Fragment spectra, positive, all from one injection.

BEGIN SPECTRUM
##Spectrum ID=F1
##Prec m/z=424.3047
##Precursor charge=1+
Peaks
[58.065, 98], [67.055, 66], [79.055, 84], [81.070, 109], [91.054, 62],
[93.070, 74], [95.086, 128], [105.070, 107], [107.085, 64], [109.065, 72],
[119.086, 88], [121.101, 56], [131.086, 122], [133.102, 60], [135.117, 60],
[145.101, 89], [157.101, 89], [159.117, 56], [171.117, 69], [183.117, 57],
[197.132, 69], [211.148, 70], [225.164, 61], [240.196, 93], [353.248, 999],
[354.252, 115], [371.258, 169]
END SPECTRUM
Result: The ion is C24H42NO5+. Class: Steroids and steroid derivatives. tR 3.4 min.
Peaks:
- 67.055 = C5H7+
- 79.055 = C6H7+
- 81.070 = C6H9+
- 91.054 = C7H7+
- 93.070 = C7H9+
- 95.086 = C7H11+
- 105.070 = C8H9+
- 107.085 = C8H11+
- 109.065 = C7H9O+
- 119.086 = C9H11+
- 121.101 = C9H13+
- 131.086 = C10H11+
- 133.102 = C10H13+
- 135.117 = C10H15+
- 145.101 = C11H13+
- 157.101 = C12H13+
- 159.117 = C12H15+
- 171.117 = C13H15+
- 183.117 = C14H15+
- 197.132 = C15H17+
- 211.148 = C16H19+
- 225.164 = C17H21+
- 240.196 = C14H26NO2+
- 353.248 = C24H33O2+
- 371.258 = C24H35O3+

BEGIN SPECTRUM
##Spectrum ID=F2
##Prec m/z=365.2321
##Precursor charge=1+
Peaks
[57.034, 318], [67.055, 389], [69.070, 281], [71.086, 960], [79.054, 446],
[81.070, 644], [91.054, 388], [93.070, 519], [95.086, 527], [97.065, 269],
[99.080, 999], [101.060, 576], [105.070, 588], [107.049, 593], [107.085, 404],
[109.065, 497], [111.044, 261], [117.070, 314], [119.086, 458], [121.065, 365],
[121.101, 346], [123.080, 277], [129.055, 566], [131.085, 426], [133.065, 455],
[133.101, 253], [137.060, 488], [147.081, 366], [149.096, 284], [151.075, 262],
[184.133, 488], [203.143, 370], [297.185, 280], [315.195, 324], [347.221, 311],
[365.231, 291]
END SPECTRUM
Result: The ion is C21H33O5+. tR 3.4 min.
Peaks:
- 57.034 = C3H5O+
- 67.055 = C5H7+
- 69.070 = C5H9+
- 71.086 = C5H11+
- 79.054 = C6H7+
- 81.070 = C6H9+
- 91.054 = C7H7+
- 93.070 = C7H9+
- 95.086 = C7H11+
- 97.065 = C6H9O+
- 99.080 = C6H11O+
- 101.060 = C5H9O2+
- 105.070 = C8H9+
- 107.049 = C7H7O+
- 107.085 = C8H11+
- 109.065 = C7H9O+
- 111.044 = C6H7O2+
- 117.070 = C9H9+
- 119.086 = C9H11+
- 121.065 = C8H9O+
- 121.101 = C9H13+
- 123.080 = C8H11O+
- 129.055 = C6H9O3+
- 131.085 = C10H11+
- 133.065 = C9H9O+
- 133.101 = C10H13+
- 137.060 = C8H9O2+
- 147.081 = C10H11O+
- 149.096 = C10H13O+
- 151.075 = C9H11O2+
- 203.143 = C14H19O+
- 297.185 = C20H25O2+
- 315.195 = C20H27O3+
- 347.221 = C21H31O4+
- 365.231 = C21H33O5+ (precursor)

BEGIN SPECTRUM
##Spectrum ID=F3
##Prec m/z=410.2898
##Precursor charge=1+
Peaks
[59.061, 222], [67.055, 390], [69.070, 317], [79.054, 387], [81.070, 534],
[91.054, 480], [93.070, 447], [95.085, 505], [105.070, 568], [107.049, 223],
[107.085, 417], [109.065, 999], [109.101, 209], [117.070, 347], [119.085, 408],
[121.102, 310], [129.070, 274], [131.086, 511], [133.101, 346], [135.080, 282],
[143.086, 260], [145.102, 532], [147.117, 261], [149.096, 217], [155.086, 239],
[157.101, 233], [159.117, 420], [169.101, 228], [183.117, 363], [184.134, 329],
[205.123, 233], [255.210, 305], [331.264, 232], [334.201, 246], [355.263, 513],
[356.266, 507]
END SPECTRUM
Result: The ion is C23H40NO5+. tR 3.4 min.
Peaks:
- 67.055 = C5H7+
- 69.070 = C5H9+
- 79.054 = C6H7+
- 81.070 = C6H9+
- 91.054 = C7H7+
- 93.070 = C7H9+
- 95.085 = C7H11+
- 105.070 = C8H9+
- 107.049 = C7H7O+
- 107.085 = C8H11+
- 109.065 = C7H9O+
- 109.101 = C8H13+
- 117.070 = C9H9+
- 119.085 = C9H11+
- 121.102 = C9H13+
- 129.070 = C10H9+
- 131.086 = C10H11+
- 133.101 = C10H13+
- 135.080 = C9H11O+
- 143.086 = C11H11+
- 145.102 = C11H13+
- 147.117 = C11H15+
- 149.096 = C10H13O+
- 155.086 = C12H11+
- 157.101 = C12H13+
- 159.117 = C12H15+
- 169.101 = C13H13+
- 183.117 = C14H15+
- 184.134 = C10H18NO2+
- 205.123 = C13H17O2+
- 331.264 = C22H35O2+

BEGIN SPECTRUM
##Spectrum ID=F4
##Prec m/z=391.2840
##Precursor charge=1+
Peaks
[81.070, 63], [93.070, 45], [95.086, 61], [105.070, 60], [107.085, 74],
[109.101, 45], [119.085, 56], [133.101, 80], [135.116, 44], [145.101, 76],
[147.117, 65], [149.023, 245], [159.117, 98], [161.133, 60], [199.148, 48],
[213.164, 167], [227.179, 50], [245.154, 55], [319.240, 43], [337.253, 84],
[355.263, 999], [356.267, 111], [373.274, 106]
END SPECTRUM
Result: Level 2: cholic acid | C24H40O5 | [M+H-H2O]+ | CC(CCC(=O)O)C1CCC2C3C(O)CC4CC(O)CCC4(C)C3CC(O)C12C. tR 3.5 min.
Peaks:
- 81.070 = C6H9+
- 93.070 = C7H9+
- 95.086 = C7H11+
- 105.070 = C8H9+
- 107.085 = C8H11+
- 109.101 = C8H13+
- 119.085 = C9H11+
- 133.101 = C10H13+
- 135.116 = C10H15+
- 145.101 = C11H13+
- 147.117 = C11H15+
- 149.023 = C8H5O3+
- 159.117 = C12H15+
- 161.133 = C12H17+
- 199.148 = C15H19+
- 213.164 = C16H21+
- 227.179 = C17H23+
- 245.154 = C16H21O2+
- 319.240 = C24H31+
- 337.253 = C24H33O+
- 355.263 = C24H35O2+
- 373.274 = C24H37O3+

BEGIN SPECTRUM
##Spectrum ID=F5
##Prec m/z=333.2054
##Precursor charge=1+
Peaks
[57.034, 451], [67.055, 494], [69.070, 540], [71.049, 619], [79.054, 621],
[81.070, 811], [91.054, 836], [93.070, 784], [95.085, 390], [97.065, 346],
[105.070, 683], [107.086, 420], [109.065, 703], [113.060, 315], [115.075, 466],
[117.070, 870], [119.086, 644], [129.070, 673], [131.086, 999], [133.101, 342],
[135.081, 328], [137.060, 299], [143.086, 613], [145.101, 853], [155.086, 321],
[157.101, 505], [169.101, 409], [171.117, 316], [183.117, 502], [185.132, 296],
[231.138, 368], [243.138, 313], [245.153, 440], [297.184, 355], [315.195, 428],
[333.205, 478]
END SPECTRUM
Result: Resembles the [M+H]+ spectrum of nandrolone (CC12CCC3C4=C(CCC3C1CCC2O)CC(=O)CC4, m/z 275.2006); the precursor differs by +C2H2O2. So [M+H]+ of C20H28O4. The scaffold is a hypothesis. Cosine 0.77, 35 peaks. tR 3.5 min.
Peaks:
- 67.055 = C5H7+
- 79.054 = C6H7+
- 81.070 = C6H9+
- 91.054 = C7H7+
- 93.070 = C7H9+
- 95.085 = C7H11+
- 97.065 = C6H9O+
- 105.070 = C8H9+
- 107.086 = C8H11+
- 109.065 = C7H9O+
- 113.060 = C6H9O2+
- 117.070 = C9H9+
- 119.086 = C9H11+
- 129.070 = C10H9+
- 131.086 = C10H11+
- 133.101 = C10H13+
- 135.081 = C9H11O+
- 137.060 = C8H9O2+
- 143.086 = C11H11+
- 145.101 = C11H13+
- 155.086 = C12H11+
- 157.101 = C12H13+
- 169.101 = C13H13+
- 171.117 = C13H15+
- 183.117 = C14H15+
- 185.132 = C14H17+
- 243.138 = C16H19O2+
- 245.153 = C16H21O2+
- 297.184 = C20H25O2+
- 315.195 = C20H27O3+
- 333.205 = C20H29O4+ (precursor)

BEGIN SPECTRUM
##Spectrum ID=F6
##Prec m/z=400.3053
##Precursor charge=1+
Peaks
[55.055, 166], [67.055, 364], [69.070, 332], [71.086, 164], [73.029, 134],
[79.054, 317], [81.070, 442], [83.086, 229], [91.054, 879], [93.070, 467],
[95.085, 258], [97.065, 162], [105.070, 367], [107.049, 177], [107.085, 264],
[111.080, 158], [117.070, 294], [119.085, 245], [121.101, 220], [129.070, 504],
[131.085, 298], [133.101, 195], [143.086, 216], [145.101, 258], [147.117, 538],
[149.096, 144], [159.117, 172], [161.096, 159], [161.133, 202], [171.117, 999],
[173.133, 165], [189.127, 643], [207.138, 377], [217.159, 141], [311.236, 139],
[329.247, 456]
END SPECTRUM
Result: Ion C22H42NO5+, likely [M+NH4]+ of C22H38O5; structure open. tR 3.6 min.
Peaks:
- 55.055 = C4H7+
- 67.055 = C5H7+
- 69.070 = C5H9+
- 71.086 = C5H11+
- 73.029 = C3H5O2+
- 79.054 = C6H7+
- 81.070 = C6H9+
- 83.086 = C6H11+
- 91.054 = C7H7+
- 93.070 = C7H9+
- 95.085 = C7H11+
- 97.065 = C6H9O+
- 105.070 = C8H9+
- 107.049 = C7H7O+
- 107.085 = C8H11+
- 111.080 = C7H11O+
- 117.070 = C9H9+
- 119.085 = C9H11+
- 121.101 = C9H13+
- 129.070 = C10H9+
- 131.085 = C10H11+
- 133.101 = C10H13+
- 143.086 = C11H11+
- 145.101 = C11H13+
- 147.117 = C11H15+
- 149.096 = C10H13O+
- 159.117 = C12H15+
- 161.096 = C11H13O+
- 161.133 = C12H17+
- 171.117 = C13H15+
- 173.133 = C13H17+
- 189.127 = C13H17O+
- 207.138 = C13H19O2+
- 217.159 = C15H21O+
- 311.236 = C22H31O+
- 329.247 = C22H33O2+
Structure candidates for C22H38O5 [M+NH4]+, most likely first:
- C=CC(O)(CC=CC1C(O)CC(O)C1CCCCCCC(=O)O)CCCC 0.07
- 1a,1b-dihomo Prostaglandin E1, CCCCCC(O)C=CC1C(O)CC(=O)C1CCCCCCCCC(=O)O 0.05
- misoprostol, CCCCC(C)(O)CC=CC1C(O)CC(=O)C1CCCCCCC(=O)OC 0.05
- CCCCCC(O)C(O)C=CC1CCC(=O)C1CCCCCCC(=O)CO 0.03
- other 0.80

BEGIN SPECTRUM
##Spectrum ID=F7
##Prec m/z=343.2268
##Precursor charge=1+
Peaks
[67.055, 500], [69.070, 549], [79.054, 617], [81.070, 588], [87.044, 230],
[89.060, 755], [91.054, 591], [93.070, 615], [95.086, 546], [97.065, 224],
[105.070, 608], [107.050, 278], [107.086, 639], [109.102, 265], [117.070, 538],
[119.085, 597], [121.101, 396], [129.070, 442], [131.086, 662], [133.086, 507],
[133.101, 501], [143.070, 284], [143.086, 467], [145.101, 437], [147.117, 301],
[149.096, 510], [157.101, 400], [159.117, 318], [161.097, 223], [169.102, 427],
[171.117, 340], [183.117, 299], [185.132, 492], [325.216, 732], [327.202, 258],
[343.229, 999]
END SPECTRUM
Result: The ion is C22H31O3+. tR 3.6 min.
Peaks:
- 67.055 = C5H7+
- 69.070 = C5H9+
- 79.054 = C6H7+
- 81.070 = C6H9+
- 87.044 = C4H7O2+
- 91.054 = C7H7+
- 93.070 = C7H9+
- 95.086 = C7H11+
- 97.065 = C6H9O+
- 105.070 = C8H9+
- 107.050 = C7H7O+
- 107.086 = C8H11+
- 109.102 = C8H13+
- 117.070 = C9H9+
- 119.085 = C9H11+
- 121.101 = C9H13+
- 129.070 = C10H9+
- 131.086 = C10H11+
- 133.101 = C10H13+
- 143.070 = C7H11O3+
- 143.086 = C11H11+
- 145.101 = C11H13+
- 147.117 = C11H15+
- 149.096 = C10H13O+
- 157.101 = C12H13+
- 159.117 = C12H15+
- 161.097 = C11H13O+
- 169.102 = C13H13+
- 171.117 = C13H15+
- 183.117 = C14H15+
- 185.132 = C14H17+
- 325.216 = C22H29O2+
- 343.229 = C22H31O3+ (precursor)
Structure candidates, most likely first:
- Iloprost, CC#CCC(C)C(O)C=CC1C(O)CC2CC(=CCCCC(=O)O)CC21 as [M+H-H2O]+ 0.30
- 20-(oxiren-2-yl)icosa-11,13,15,17,19-pentaenoic acid, O=C(O)CCCCCCCCCC=CC=CC=CC=CC=CC1=CO1 as [M+H]+ 0.04
- other 0.66

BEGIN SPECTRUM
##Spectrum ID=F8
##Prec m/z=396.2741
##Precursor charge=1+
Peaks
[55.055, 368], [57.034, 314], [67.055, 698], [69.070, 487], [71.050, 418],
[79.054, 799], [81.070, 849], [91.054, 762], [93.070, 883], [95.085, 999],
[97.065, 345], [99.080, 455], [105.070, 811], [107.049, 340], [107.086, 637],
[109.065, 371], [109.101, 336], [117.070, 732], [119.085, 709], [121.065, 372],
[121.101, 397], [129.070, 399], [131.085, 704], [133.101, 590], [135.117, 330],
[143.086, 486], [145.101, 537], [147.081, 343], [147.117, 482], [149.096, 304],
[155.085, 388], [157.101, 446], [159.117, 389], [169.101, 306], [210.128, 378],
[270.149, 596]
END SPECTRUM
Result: The ion is C22H38NO5+. tR 3.6 min.
Peaks:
- 55.055 = C4H7+
- 57.034 = C3H5O+
- 67.055 = C5H7+
- 69.070 = C5H9+
- 71.050 = C4H7O+
- 79.054 = C6H7+
- 81.070 = C6H9+
- 91.054 = C7H7+
- 93.070 = C7H9+
- 95.085 = C7H11+
- 97.065 = C6H9O+
- 99.080 = C6H11O+
- 105.070 = C8H9+
- 107.049 = C7H7O+
- 107.086 = C8H11+
- 109.065 = C7H9O+
- 109.101 = C8H13+
- 117.070 = C9H9+
- 119.085 = C9H11+
- 121.065 = C8H9O+
- 121.101 = C9H13+
- 129.070 = C10H9+
- 131.085 = C10H11+
- 133.101 = C10H13+
- 135.117 = C10H15+
- 143.086 = C11H11+
- 145.101 = C11H13+
- 147.081 = C10H11O+
- 147.117 = C11H15+
- 149.096 = C10H13O+
- 155.085 = C12H11+
- 157.101 = C12H13+
- 159.117 = C12H15+
- 169.101 = C13H13+
- 210.128 = C15H16N+

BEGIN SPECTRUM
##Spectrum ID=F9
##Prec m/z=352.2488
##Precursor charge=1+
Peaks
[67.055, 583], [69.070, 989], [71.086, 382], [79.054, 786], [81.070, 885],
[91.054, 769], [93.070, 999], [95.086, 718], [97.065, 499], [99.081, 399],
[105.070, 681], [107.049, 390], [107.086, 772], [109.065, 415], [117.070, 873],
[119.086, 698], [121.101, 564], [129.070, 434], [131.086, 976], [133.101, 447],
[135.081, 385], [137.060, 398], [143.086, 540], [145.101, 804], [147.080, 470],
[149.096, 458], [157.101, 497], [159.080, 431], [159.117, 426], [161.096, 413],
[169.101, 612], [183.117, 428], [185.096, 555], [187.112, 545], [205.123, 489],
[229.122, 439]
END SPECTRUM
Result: The ion is C20H34NO4+. tR 3.7 min.
Peaks:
- 67.055 = C5H7+
- 69.070 = C5H9+
- 71.086 = C5H11+
- 79.054 = C6H7+
- 81.070 = C6H9+
- 91.054 = C7H7+
- 93.070 = C7H9+
- 95.086 = C7H11+
- 97.065 = C6H9O+
- 99.081 = C6H11O+
- 105.070 = C8H9+
- 107.049 = C7H7O+
- 107.086 = C8H11+
- 109.065 = C7H9O+
- 117.070 = C9H9+
- 119.086 = C9H11+
- 121.101 = C9H13+
- 129.070 = C10H9+
- 131.086 = C10H11+
- 133.101 = C10H13+
- 135.081 = C9H11O+
- 137.060 = C8H9O2+
- 143.086 = C11H11+
- 145.101 = C11H13+
- 147.080 = C10H11O+
- 149.096 = C10H13O+
- 157.101 = C12H13+
- 159.080 = C11H11O+
- 159.117 = C12H15+
- 161.096 = C11H13O+
- 169.101 = C13H13+
- 183.117 = C14H15+
- 185.096 = C13H13O+
- 187.112 = C13H15O+
- 205.123 = C13H17O2+

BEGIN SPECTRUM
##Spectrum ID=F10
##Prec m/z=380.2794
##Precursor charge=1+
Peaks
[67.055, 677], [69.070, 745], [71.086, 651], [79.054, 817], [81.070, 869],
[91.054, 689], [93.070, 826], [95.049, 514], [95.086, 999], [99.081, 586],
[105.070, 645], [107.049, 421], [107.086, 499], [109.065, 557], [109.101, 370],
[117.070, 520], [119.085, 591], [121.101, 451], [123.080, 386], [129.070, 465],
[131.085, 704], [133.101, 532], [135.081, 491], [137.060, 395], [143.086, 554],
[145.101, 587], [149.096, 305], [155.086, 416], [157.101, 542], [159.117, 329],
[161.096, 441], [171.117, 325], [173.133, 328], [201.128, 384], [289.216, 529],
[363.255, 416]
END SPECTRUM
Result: The ion is C22H38NO4+. tR 3.7 min.
Peaks:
- 67.055 = C5H7+
- 69.070 = C5H9+
- 71.086 = C5H11+
- 79.054 = C6H7+
- 81.070 = C6H9+
- 91.054 = C7H7+
- 93.070 = C7H9+
- 95.049 = C6H7O+
- 95.086 = C7H11+
- 99.081 = C6H11O+
- 105.070 = C8H9+
- 107.049 = C7H7O+
- 107.086 = C8H11+
- 109.065 = C7H9O+
- 109.101 = C8H13+
- 117.070 = C9H9+
- 119.085 = C9H11+
- 121.101 = C9H13+
- 123.080 = C8H11O+
- 129.070 = C10H9+
- 131.085 = C10H11+
- 133.101 = C10H13+
- 135.081 = C9H11O+
- 137.060 = C8H9O2+
- 143.086 = C11H11+
- 145.101 = C11H13+
- 149.096 = C10H13O+
- 155.086 = C12H11+
- 157.101 = C12H13+
- 159.117 = C12H15+
- 161.096 = C11H13O+
- 171.117 = C13H15+
- 173.133 = C13H17+
- 201.128 = C14H17O+
- 289.216 = C19H29O2+
- 363.255 = C22H35O4+

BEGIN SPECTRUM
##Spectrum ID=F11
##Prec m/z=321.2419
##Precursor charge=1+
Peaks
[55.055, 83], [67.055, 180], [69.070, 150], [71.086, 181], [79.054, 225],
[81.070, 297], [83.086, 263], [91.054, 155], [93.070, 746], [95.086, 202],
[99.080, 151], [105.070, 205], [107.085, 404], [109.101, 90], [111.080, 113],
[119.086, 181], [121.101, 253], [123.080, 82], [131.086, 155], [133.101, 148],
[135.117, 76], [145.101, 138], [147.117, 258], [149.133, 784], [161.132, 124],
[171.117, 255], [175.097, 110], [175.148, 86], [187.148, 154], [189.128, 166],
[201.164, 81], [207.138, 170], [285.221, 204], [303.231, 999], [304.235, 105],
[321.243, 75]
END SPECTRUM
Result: Ion C20H33O3+, likely [M+H]+ of C20H32O3; structure open. tR 3.7 min.
Peaks:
- 55.055 = C4H7+
- 67.055 = C5H7+
- 69.070 = C5H9+
- 71.086 = C5H11+
- 79.054 = C6H7+
- 81.070 = C6H9+
- 83.086 = C6H11+
- 91.054 = C7H7+
- 93.070 = C7H9+
- 95.086 = C7H11+
- 99.080 = C6H11O+
- 105.070 = C8H9+
- 107.085 = C8H11+
- 109.101 = C8H13+
- 111.080 = C7H11O+
- 119.086 = C9H11+
- 121.101 = C9H13+
- 123.080 = C8H11O+
- 131.086 = C10H11+
- 133.101 = C10H13+
- 135.117 = C10H15+
- 145.101 = C11H13+
- 147.117 = C11H15+
- 149.133 = C11H17+
- 161.132 = C12H17+
- 171.117 = C13H15+
- 175.148 = C13H19+
- 187.148 = C14H19+
- 189.128 = C13H17O+
- 201.164 = C15H21+
- 207.138 = C13H19O2+
- 285.221 = C20H29O+
- 303.231 = C20H31O2+
- 321.243 = C20H33O3+ (precursor)

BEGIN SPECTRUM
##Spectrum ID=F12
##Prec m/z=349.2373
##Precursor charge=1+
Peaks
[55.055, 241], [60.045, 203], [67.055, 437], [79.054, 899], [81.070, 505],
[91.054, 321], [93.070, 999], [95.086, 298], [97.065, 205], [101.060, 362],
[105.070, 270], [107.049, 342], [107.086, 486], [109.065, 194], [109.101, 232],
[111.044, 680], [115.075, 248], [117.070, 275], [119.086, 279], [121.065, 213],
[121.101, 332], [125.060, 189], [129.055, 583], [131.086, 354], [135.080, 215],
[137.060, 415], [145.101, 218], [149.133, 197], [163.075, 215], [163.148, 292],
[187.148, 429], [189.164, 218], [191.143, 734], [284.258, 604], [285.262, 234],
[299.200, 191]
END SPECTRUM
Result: The ion is C21H33O4+. tR 3.8 min.
Peaks:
- 55.055 = C4H7+
- 67.055 = C5H7+
- 79.054 = C6H7+
- 81.070 = C6H9+
- 91.054 = C7H7+
- 93.070 = C7H9+
- 95.086 = C7H11+
- 97.065 = C6H9O+
- 101.060 = C5H9O2+
- 105.070 = C8H9+
- 107.049 = C7H7O+
- 107.086 = C8H11+
- 109.065 = C7H9O+
- 109.101 = C8H13+
- 111.044 = C6H7O2+
- 115.075 = C6H11O2+
- 117.070 = C9H9+
- 119.086 = C9H11+
- 121.065 = C8H9O+
- 121.101 = C9H13+
- 125.060 = C7H9O2+
- 129.055 = C6H9O3+
- 131.086 = C10H11+
- 135.080 = C9H11O+
- 137.060 = C8H9O2+
- 145.101 = C11H13+
- 149.133 = C11H17+
- 163.075 = C10H11O2+
- 163.148 = C12H19+
- 187.148 = C14H19+
- 189.164 = C14H21+
- 191.143 = C13H19O+
- 299.200 = C20H27O2+

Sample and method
Source given for the study: environmental samples
Instrument: Q Exactive
Preparation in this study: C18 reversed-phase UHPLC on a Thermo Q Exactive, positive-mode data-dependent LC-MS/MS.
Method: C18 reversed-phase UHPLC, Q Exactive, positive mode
Dataset: EMP 500 Metabolomics
MassIVE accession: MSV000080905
